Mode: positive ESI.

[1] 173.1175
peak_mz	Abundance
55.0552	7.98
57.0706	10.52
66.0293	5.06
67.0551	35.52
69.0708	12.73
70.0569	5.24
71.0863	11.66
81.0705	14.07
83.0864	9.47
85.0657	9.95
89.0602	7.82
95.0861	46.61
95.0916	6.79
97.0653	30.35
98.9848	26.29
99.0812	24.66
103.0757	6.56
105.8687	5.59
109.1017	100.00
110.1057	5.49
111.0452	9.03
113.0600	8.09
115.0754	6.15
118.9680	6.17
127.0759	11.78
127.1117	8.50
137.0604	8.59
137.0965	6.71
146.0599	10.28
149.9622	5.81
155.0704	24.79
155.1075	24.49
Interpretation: Ion formula C9H17O3+; adduct and structure open. Eluted at 994 s.
Assigned peaks: 155.1075: C9H15O2+ (H2O lost) | 137.0965: C9H13O+ (2 H2O lost) | 127.1117: C8H15O+ (CH2O2 lost) | 127.0759: C7H11O2+ (C2H6O lost) | 115.0754: C6H11O2+ (C3H6O lost) | 113.0600: C6H9O2+ (C3H8O lost) | 111.0452: C6H7O2+ (C3H10O lost) | 109.1017: C8H13+ (CH2O2 + H2O lost) | 103.0757: C5H11O2+ (C4H6O lost) | 99.0812: C6H11O+ (C3H6O2 lost) | 97.0653: C6H9O+ (C3H8O2 lost) | 95.0861: C7H11+ (C2H6O3 lost) | 89.0602: C4H9O2+ (C5H8O lost) | 85.0657: C5H9O+ (C4H8O2 lost) | 83.0864: C6H11+ (C3H6O3 lost) | 81.0705: C6H9+ (C3H8O3 lost) | 71.0863: C5H11+ (C4H6O3 lost) | 69.0708: C5H9+ (C4H8O3 lost) | 67.0551: C5H7+ (C4H10O3 lost) | 57.0706: C4H9+ (C5H8O3 lost) | 55.0552: C4H7+ (C5H10O3 lost)

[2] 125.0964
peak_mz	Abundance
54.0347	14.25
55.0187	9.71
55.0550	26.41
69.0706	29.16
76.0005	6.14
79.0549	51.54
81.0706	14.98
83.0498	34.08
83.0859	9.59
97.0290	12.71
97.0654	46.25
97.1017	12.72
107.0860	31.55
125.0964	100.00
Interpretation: Ion formula C8H13O+; adduct and structure open. Eluted at 995 s.
Assigned peaks: 125.0964: precursor | 107.0860: C8H11+ (H2O lost) | 97.1017: C7H13+ (CO lost) | 97.0654: C6H9O+ (C2H4 lost) | 83.0859: C6H11+ (C2H2O lost) | 83.0498: C5H7O+ (C3H6 lost) | 81.0706: C6H9+ (C2H4O lost) | 79.0549: C6H7+ (C2H6O lost) | 69.0706: C5H9+ (C3H4O lost) | 55.0550: C4H7+ (C4H6O lost) | 55.0187: C3H3O+ (C5H10 lost)

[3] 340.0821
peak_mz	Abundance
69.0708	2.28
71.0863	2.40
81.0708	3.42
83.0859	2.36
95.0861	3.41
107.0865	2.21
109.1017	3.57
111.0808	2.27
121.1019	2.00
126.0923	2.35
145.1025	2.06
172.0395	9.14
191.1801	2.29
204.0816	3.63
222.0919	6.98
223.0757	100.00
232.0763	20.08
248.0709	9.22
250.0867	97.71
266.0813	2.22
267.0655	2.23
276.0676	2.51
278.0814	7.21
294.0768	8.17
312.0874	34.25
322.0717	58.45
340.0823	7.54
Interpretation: Likely formula C18H13NO6 ([M+H]+, ion C18H14NO6+). Eluted at 992 s.
Ranked candidates for C18H13NO6 [M+H]+: O=C(O)c1ccc2c(c1)C(=O)N(C(Cc1ccccc1)C(=O)O)C2=O 19% | 3,4-bis(4-hydroxyphenyl)-1H-pyrrole-2,5-dicarboxylic acid, O=C(O)c1[nH]c(C(=O)O)c(-c2ccc(O)cc2)c1-c1ccc(O)cc1 10% | other 71%
Assigned peaks: 340.0823: precursor | 322.0717: C18H12NO5+ (H2O lost) | 312.0874: C17H14NO5+ (CO lost) | 294.0768: C17H12NO4+ (CH2O2 lost) | 278.0814: C17H12NO3+ (CH2O3 lost) | 250.0867: C16H12NO2+ (C2H2O4 lost) | 248.0709: C16H10NO2+ (C2H4O4 lost) | 232.0763: C16H10NO+ (C2H4O5 lost) | 223.0757: C15H11O2+ (C3H3NO4 lost) | 222.0919: C15H12NO+ (C3H2O5 lost) | 172.0395: C10H6NO2+ (C8H8O4 lost)

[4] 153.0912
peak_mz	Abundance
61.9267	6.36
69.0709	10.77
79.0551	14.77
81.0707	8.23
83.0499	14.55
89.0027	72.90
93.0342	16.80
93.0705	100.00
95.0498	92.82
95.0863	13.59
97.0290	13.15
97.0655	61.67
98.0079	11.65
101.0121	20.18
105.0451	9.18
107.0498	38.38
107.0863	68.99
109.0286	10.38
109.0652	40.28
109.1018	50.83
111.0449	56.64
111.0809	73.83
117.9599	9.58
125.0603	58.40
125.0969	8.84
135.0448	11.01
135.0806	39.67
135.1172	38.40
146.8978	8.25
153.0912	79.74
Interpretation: Ion formula C9H13O2+; adduct and structure open. Eluted at 991 s.
Assigned peaks: 153.0912: precursor | 135.0806: C9H11O+ (H2O lost) | 125.0969: C8H13O+ (CO lost) | 125.0603: C7H9O2+ (C2H4 lost) | 111.0809: C7H11O+ (C2H2O lost) | 111.0449: C6H7O2+ (C3H6 lost) | 109.1018: C8H13+ (CO2 lost) | 109.0652: C7H9O+ (C2H4O lost) | 109.0286: C6H5O2+ (C3H8 lost) | 107.0863: C8H11+ (CH2O2 lost) | 107.0498: C7H7O+ (C2H6O lost) | 97.0655: C6H9O+ (C3H4O lost) | 97.0290: C5H5O2+ (C4H8 lost) | 95.0863: C7H11+ (C2H2O2 lost) | 95.0498: C6H7O+ (C3H6O lost) | 93.0705: C7H9+ (C2H4O2 lost) | 93.0342: C6H5O+ (C3H8O lost) | 83.0499: C5H7O+ (C4H6O lost) | 81.0707: C6H9+ (C3H4O2 lost) | 79.0551: C6H7+ (C3H6O2 lost) | 69.0709: C5H9+ (C4H4O2 lost)

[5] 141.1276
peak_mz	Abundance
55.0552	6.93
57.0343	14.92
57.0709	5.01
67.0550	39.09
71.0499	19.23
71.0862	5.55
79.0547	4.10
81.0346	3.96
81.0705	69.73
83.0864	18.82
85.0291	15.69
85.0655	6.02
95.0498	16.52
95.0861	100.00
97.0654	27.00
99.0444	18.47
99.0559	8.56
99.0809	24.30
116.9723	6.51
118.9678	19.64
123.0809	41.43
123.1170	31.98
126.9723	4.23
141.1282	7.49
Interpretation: Ion formula C9H17O+; adduct and structure open. Eluted at 993 s.
Assigned peaks: 141.1282: precursor | 123.1170: C9H15+ (H2O lost) | 99.0809: C6H11O+ (C3H6 lost) | 97.0654: C6H9O+ (C3H8 lost) | 95.0861: C7H11+ (C2H6O lost) | 85.0655: C5H9O+ (C4H8 lost) | 83.0864: C6H11+ (C3H6O lost) | 81.0705: C6H9+ (C3H8O lost) | 79.0547: C6H7+ (C3H10O lost) | 71.0862: C5H11+ (C4H6O lost) | 71.0499: C4H7O+ (C5H10 lost) | 67.0550: C5H7+ (C4H10O lost) | 57.0709: C4H9+ (C5H8O lost) | 57.0343: C3H5O+ (C6H12 lost) | 55.0552: C4H7+ (C5H10O lost)

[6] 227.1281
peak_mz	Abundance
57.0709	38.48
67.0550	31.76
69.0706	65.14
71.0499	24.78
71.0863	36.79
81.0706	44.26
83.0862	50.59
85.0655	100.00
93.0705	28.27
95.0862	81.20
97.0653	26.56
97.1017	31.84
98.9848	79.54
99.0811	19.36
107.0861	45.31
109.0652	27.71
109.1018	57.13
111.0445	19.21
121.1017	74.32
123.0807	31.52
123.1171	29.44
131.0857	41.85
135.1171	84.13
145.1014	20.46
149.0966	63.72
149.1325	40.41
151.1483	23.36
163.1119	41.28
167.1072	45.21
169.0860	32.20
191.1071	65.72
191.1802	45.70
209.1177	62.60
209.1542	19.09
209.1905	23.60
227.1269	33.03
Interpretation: Likely formula C12H18O4 ([M+H]+, ion C12H19O4+). Eluted at 995 s.
Assigned peaks: 227.1269: precursor | 209.1177: C12H17O3+ (H2O lost) | 191.1071: C12H15O2+ (2 H2O lost) | 169.0860: C9H13O3+ (C3H6O lost) | 167.1072: C10H15O2+ (C2H4O2 lost) | 163.1119: C11H15O+ (CH2O2 + H2O lost) | 149.1325: C11H17+ (CH2O4 lost) | 149.0966: C10H13O+ (C2H6O3 lost) | 145.1014: C11H13+ (CH6O4 lost) | 135.1171: C10H15+ (C2H4O4 lost) | 131.0857: C10H11+ (C2H8O4 lost) | 123.1171: C9H15+ (C3H4O4 lost) | 123.0807: C8H11O+ (C4H8O3 lost) | 121.1017: C9H13+ (C3H6O4 lost) | 111.0445: C6H7O2+ (C6H12O2 lost) | 109.1018: C8H13+ (C4H6O4 lost) | 109.0652: C7H9O+ (C5H10O3 lost) | 107.0861: C8H11+ (C4H8O4 lost) | 99.0811: C6H11O+ (C6H8O3 lost) | 97.1017: C7H13+ (C5H6O4 lost) | 97.0653: C6H9O+ (C6H10O3 lost) | 95.0862: C7H11+ (C5H8O4 lost) | 93.0705: C7H9+ (C5H10O4 lost) | 85.0655: C5H9O+ (C7H10O3 lost) | 83.0862: C6H11+ (C6H8O4 lost) | 81.0706: C6H9+ (C6H10O4 lost) | 71.0863: C5H11+ (C7H8O4 lost) | 71.0499: C4H7O+ (C8H12O3 lost) | 69.0706: C5H9+ (C7H10O4 lost) | 67.0550: C5H7+ (C7H12O4 lost) | 57.0709: C4H9+ (C8H10O4 lost)

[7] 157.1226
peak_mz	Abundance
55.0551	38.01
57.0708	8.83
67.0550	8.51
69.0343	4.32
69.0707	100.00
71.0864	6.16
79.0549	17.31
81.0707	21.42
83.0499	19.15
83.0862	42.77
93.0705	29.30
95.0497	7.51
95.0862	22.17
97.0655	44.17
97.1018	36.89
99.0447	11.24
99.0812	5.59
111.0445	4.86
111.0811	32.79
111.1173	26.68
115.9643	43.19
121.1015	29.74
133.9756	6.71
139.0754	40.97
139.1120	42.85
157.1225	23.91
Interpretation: Likely formula C9H16O2 ([M+H]+, ion C9H17O2+). Eluted at 994 s.
Ranked candidates for C9H16O2 [M+H]+: Delta-nonalactone, CCCCC1CCCC(=O)O1 10% | Allyl hexanoate, C=CCOC(=O)CCCCC 8% | Hept-trans-2-en-1-yl acetate, CCCCC=CCOC(C)=O 6% | 8-ethyloxocan-2-one, CCC1CCCCCC(=O)O1 6% | -Nonanolactone, CCCCCC1CCC(=O)O1 5% | other 65%
Assigned peaks: 157.1225: precursor | 139.1120: C9H15O+ (H2O lost) | 121.1015: C9H13+ (2 H2O lost) | 111.1173: C8H15+ (CH2O2 lost) | 111.0811: C7H11O+ (C2H6O lost) | 99.0812: C6H11O+ (C3H6O lost) | 99.0447: C5H7O2+ (C4H10 lost) | 97.1018: C7H13+ (C2H4O2 lost) | 97.0655: C6H9O+ (C3H8O lost) | 95.0862: C7H11+ (C2H6O2 lost) | 95.0497: C6H7O+ (C3H10O lost) | 93.0705: C7H9+ (C2H8O2 lost) | 83.0862: C6H11+ (C3H6O2 lost) | 83.0499: C5H7O+ (C4H10O lost) | 81.0707: C6H9+ (C3H8O2 lost) | 79.0549: C6H7+ (C3H10O2 lost) | 71.0864: C5H11+ (C4H6O2 lost) | 69.0707: C5H9+ (C4H8O2 lost) | 69.0343: C4H5O+ (C5H12O lost) | 67.0550: C5H7+ (C4H10O2 lost) | 57.0708: C4H9+ (C5H8O2 lost) | 55.0551: C4H7+ (C5H10O2 lost)

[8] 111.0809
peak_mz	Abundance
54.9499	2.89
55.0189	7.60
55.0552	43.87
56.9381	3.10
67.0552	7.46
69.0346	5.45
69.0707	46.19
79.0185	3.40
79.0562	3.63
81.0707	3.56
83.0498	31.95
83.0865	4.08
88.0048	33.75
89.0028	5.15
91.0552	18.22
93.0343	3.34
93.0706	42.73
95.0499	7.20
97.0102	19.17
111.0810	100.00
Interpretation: Ion formula C7H11O+; adduct and structure open. Eluted at 992 s.
Assigned peaks: 111.0810: precursor | 95.0499: C6H7O+ (CH4 lost) | 93.0706: C7H9+ (H2O lost) | 83.0865: C6H11+ (CO lost) | 83.0498: C5H7O+ (C2H4 lost) | 81.0707: C6H9+ (CH2O lost) | 69.0707: C5H9+ (C2H2O lost) | 69.0346: C4H5O+ (C3H6 lost) | 67.0552: C5H7+ (C2H4O lost) | 55.0552: C4H7+ (C3H4O lost) | 55.0189: C3H3O+ (C4H8 lost)

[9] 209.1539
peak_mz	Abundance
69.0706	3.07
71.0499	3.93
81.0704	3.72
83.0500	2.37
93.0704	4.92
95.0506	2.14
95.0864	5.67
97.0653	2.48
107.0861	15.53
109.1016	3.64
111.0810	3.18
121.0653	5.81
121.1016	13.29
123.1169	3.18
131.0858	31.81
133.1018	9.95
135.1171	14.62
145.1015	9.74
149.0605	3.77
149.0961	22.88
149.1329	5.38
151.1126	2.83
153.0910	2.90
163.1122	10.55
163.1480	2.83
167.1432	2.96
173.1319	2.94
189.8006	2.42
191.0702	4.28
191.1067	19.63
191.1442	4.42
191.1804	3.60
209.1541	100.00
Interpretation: Ion formula C13H21O2+; adduct and structure open. Eluted at 994 s.
Assigned peaks: 209.1541: precursor | 191.1442: C13H19O+ (H2O lost) | 167.1432: C11H19O+ (C2H2O lost) | 163.1480: C12H19+ (CH2O2 lost) | 163.1122: C11H15O+ (C2H6O lost) | 153.0910: C9H13O2+ (C4H8 lost) | 151.1126: C10H15O+ (C3H6O lost) | 149.1329: C11H17+ (C2H4O2 lost) | 149.0961: C10H13O+ (C3H8O lost) | 145.1015: C11H13+ (C2H8O2 lost) | 135.1171: C10H15+ (C3H6O2 lost) | 133.1018: C10H13+ (C3H8O2 lost) | 131.0858: C10H11+ (C3H10O2 lost) | 123.1169: C9H15+ (C4H6O2 lost) | 121.1016: C9H13+ (C4H8O2 lost) | 121.0653: C8H9O+ (C5H12O lost) | 111.0810: C7H11O+ (C6H10O lost) | 109.1016: C8H13+ (C5H8O2 lost) | 107.0861: C8H11+ (C5H10O2 lost) | 97.0653: C6H9O+ (C7H12O lost) | 95.0864: C7H11+ (C6H10O2 lost) | 93.0704: C7H9+ (C6H12O2 lost) | 83.0500: C5H7O+ (C8H14O lost) | 81.0704: C6H9+ (C7H12O2 lost) | 71.0499: C4H7O+ (C9H14O lost) | 69.0706: C5H9+ (C8H12O2 lost)

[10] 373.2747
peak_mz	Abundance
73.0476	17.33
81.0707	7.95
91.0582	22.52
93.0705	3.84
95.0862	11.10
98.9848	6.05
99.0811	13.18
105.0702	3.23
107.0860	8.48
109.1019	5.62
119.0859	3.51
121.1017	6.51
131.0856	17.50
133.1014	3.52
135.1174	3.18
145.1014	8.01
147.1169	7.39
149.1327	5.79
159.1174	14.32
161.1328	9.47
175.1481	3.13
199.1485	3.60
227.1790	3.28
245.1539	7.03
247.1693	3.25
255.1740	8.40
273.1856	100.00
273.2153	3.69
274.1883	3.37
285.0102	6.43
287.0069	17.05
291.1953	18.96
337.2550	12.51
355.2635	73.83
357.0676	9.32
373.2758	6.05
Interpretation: Ion formula C24H37O3+; adduct and structure open. Eluted at 993 s.
Assigned peaks: 373.2758: precursor | 355.2635: C24H35O2+ (H2O lost) | 337.2550: C24H33O+ (2 H2O lost) | 291.1953: C18H27O3+ (C6H10 lost) | 273.1856: C18H25O2+ (C6H12O lost) | 255.1740: C18H23O+ (C6H14O2 lost) | 245.1539: C16H21O2+ (C8H16O lost) | 161.1328: C12H17+ | 159.1174: C12H15+ | 149.1327: C11H17+ | 147.1169: C11H15+ | 145.1014: C11H13+ | 131.0856: C10H11+ | 121.1017: C9H13+ | 109.1019: C8H13+ | 107.0860: C8H11+ | 99.0811: C6H11O+ | 95.0862: C7H11+ | 81.0707: C6H9+

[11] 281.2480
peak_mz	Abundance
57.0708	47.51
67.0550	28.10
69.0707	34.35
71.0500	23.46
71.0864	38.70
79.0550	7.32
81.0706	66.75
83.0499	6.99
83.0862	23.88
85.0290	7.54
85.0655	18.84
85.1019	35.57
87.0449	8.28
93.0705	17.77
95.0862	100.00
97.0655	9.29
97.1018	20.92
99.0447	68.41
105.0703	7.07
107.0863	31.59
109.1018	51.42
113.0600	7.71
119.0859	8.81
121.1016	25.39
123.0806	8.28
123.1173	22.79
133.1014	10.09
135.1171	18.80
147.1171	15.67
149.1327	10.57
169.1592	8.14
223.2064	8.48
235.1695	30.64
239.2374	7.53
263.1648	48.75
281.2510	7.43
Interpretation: Ion formula C18H33O2+; adduct and structure open. Eluted at 996 s.
Assigned peaks: 281.2510: precursor | 239.2374: C16H31O+ (C2H2O lost) | 223.2064: C15H27O+ (C3H6O lost) | 169.1592: C11H21O+ (C7H12O lost) | 149.1327: C11H17+ (C7H16O2 lost) | 147.1171: C11H15+ (C7H18O2 lost) | 135.1171: C10H15+ (C8H18O2 lost) | 133.1014: C10H13+ (C8H20O2 lost) | 123.1173: C9H15+ (C9H18O2 lost) | 123.0806: C8H11O+ (C10H22O lost) | 121.1016: C9H13+ (C9H20O2 lost) | 119.0859: C9H11+ (C9H22O2 lost) | 113.0600: C6H9O2+ (C12H24 lost) | 109.1018: C8H13+ (C10H20O2 lost) | 107.0863: C8H11+ (C10H22O2 lost) | 105.0703: C8H9+ (C10H24O2 lost) | 99.0447: C5H7O2+ (C13H26 lost) | 97.1018: C7H13+ (C11H20O2 lost) | 97.0655: C6H9O+ (C12H24O lost) | 95.0862: C7H11+ (C11H22O2 lost) | 93.0705: C7H9+ (C11H24O2 lost) | 87.0449: C4H7O2+ (C14H26 lost) | 85.1019: C6H13+ (C12H20O2 lost) | 85.0655: C5H9O+ (C13H24O lost) | 85.0290: C4H5O2+ (C14H28 lost) | 83.0862: C6H11+ (C12H22O2 lost) | 83.0499: C5H7O+ (C13H26O lost) | 81.0706: C6H9+ | 79.0550: C6H7+ | 71.0864: C5H11+ | 71.0500: C4H7O+ | 69.0707: C5H9+ | 67.0550: C5H7+ | 57.0708: C4H9+

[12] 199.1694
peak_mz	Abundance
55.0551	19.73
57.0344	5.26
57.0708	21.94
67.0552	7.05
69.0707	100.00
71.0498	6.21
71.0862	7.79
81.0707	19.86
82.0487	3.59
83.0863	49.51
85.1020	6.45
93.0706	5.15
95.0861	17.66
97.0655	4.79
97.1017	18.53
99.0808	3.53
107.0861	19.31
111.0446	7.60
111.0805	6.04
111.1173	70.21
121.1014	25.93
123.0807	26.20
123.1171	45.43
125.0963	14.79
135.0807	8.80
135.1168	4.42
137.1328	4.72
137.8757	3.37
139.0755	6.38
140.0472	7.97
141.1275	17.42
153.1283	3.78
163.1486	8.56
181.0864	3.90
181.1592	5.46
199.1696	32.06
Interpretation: Ion formula C12H23O2+; adduct and structure open. Eluted at 995 s.
Assigned peaks: 199.1696: precursor | 181.1592: C12H21O+ (H2O lost) | 163.1486: C12H19+ (2 H2O lost) | 141.1275: C9H17O+ (C3H6O lost) | 137.1328: C10H17+ (C2H6O2 lost) | 135.1168: C10H15+ (C2H8O2 lost) | 125.0963: C8H13O+ (C4H10O lost) | 123.1171: C9H15+ (C3H8O2 lost) | 121.1014: C9H13+ (C3H10O2 lost) | 111.1173: C8H15+ (C4H8O2 lost) | 111.0805: C7H11O+ (C5H12O lost) | 107.0861: C8H11+ (C4H12O2 lost) | 97.1017: C7H13+ (C5H10O2 lost) | 97.0655: C6H9O+ (C6H14O lost) | 95.0861: C7H11+ (C5H12O2 lost) | 93.0706: C7H9+ (C5H14O2 lost) | 85.1020: C6H13+ (C6H10O2 lost) | 83.0863: C6H11+ (C6H12O2 lost) | 81.0707: C6H9+ (C6H14O2 lost) | 71.0862: C5H11+ (C7H12O2 lost) | 71.0498: C4H7O+ (C8H16O lost) | 69.0707: C5H9+ (C7H14O2 lost) | 67.0552: C5H7+ (C7H16O2 lost) | 57.0708: C4H9+ (C8H14O2 lost) | 57.0344: C3H5O+ (C9H18O lost) | 55.0551: C4H7+ (C8H16O2 lost)

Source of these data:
Organism or sample type: Mus musculus
Mass spectrometer: Q-Exactive
Study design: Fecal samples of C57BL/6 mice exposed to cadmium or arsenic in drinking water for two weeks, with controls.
Strain: C57BL/6
Time: 2 weeks exposure
Method: nanoLC Q-Exactive positive DDA
Material: feces
Medium: drinking water
Dataset: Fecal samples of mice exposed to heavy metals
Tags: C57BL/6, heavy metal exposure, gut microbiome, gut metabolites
